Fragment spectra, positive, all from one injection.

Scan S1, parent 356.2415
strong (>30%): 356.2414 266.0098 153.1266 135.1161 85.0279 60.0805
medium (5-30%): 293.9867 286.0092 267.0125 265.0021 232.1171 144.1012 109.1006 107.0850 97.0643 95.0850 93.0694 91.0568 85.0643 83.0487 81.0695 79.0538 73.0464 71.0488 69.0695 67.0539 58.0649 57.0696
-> Lipid: CAR 12:2;O (C19H33NO5, [M+H]+). Only the carbons, unsaturation and extra oxygens of the chain are known. Retention time: 12.3 min.
Assigned peaks: 57.0696 C4H9+ | 58.0649 C3H8N+ | 60.0805 C3H10N+ | 67.0539 C5H7+ | 69.0695 C5H9+ | 71.0488 C4H7O+ | 79.0538 C6H7+ | 81.0695 C6H9+ | 83.0487 C5H7O+ | 85.0279 C4H5O2+ | 85.0643 C5H9O+ | 93.0694 C7H9+ | 95.0850 C7H11+ | 97.0643 C6H9O+ | 107.0850 C8H11+ | 109.1006 C8H13+ | 135.1161 C10H15+ | 144.1012 C7H14NO2+ | 153.1266 C10H17O+ | 232.1171 C10H18NO5+ loss of C9H16 | 356.2414 C19H34NO5+ (precursor)

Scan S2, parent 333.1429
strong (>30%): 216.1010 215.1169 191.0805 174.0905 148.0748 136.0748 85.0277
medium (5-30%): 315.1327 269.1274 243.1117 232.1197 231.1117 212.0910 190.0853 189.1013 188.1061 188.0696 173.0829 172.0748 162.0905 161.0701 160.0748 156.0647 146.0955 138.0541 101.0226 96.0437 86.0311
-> C17H21N2O5+; most likely C17H20N2O5 as [M+H]+. No structure assigned. Retention time: 12.3 min.
Assigned peaks: 85.0277 C4H5O2+ | 96.0437 C5H6NO+ | 101.0226 C4H5O3+ | 136.0748 C8H10NO+ loss of C9H11NO4 | 138.0541 C7H8NO2+ loss of C10H13NO3 | 146.0955 C10H12N+ loss of C7H9NO5 | 148.0748 C9H10NO+ loss of C8H11NO4 | 156.0647 C7H10NO3+ loss of C10H11NO2 | 160.0748 C10H10NO+ loss of C7H11NO4 | 161.0701 C9H9N2O+ loss of C8H12O4 | 162.0905 C10H12NO+ loss of C7H9NO4 | 172.0748 C11H10NO+ loss of C6H11NO4 | 174.0905 C11H12NO+ loss of C6H9NO4 | 188.0696 C11H10NO2+ loss of C6H11NO3 | 188.1061 C12H14NO+ loss of C5H7NO4 | 189.1013 C11H13N2O+ loss of C6H8O4 | 190.0853 C11H12NO2+ loss of C6H9NO3 | 191.0805 C10H11N2O2+ loss of C7H10O3 | 212.0910 C10H14NO4+ loss of C7H7NO | 215.1169 C13H15N2O+ loss of C4H6O4 | 216.1010 C13H14NO2+ loss of C4H7NO3 | 231.1117 C13H15N2O2+ loss of C4H6O3 | 243.1117 C14H15N2O2+ loss of C3H6O3 | 269.1274 C16H17N2O2+ loss of CH2O2 + H2O

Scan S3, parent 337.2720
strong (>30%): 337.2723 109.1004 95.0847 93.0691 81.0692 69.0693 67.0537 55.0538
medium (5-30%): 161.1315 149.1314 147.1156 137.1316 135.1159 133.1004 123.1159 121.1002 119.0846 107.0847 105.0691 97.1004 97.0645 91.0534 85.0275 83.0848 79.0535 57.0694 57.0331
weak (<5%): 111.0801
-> Ion formula C21H37O3+; adduct and structure open. Retention time: 12.3 min.
Assigned peaks: 55.0538 C4H7+ | 57.0331 C3H5O+ | 57.0694 C4H9+ | 67.0537 C5H7+ | 69.0693 C5H9+ | 79.0535 C6H7+ | 81.0692 C6H9+ | 83.0848 C6H11+ | 85.0275 C4H5O2+ | 91.0534 C7H7+ | 93.0691 C7H9+ | 95.0847 C7H11+ | 97.0645 C6H9O+ | 97.1004 C7H13+ | 105.0691 C8H9+ | 107.0847 C8H11+ | 109.1004 C8H13+ | 111.0801 C7H11O+ | 119.0846 C9H11+ | 121.1002 C9H13+ | 123.1159 C9H15+ | 133.1004 C10H13+ | 135.1159 C10H15+ | 137.1316 C10H17+ | 147.1156 C11H15+ loss of C10H22O3 | 149.1314 C11H17+ loss of C10H20O3 | 161.1315 C12H17+ loss of C9H20O3 | 337.2723 C21H37O3+ (precursor)

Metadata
Organism: Homo sapiens
MS platform: Orbitrap Fusion Lumos
Group: suite 3 material B
Material: plasma (NIST RM 8231 suite)
Method: C18 HSS T3, positive mode
Extract: cold ethanol protein precipitation
Data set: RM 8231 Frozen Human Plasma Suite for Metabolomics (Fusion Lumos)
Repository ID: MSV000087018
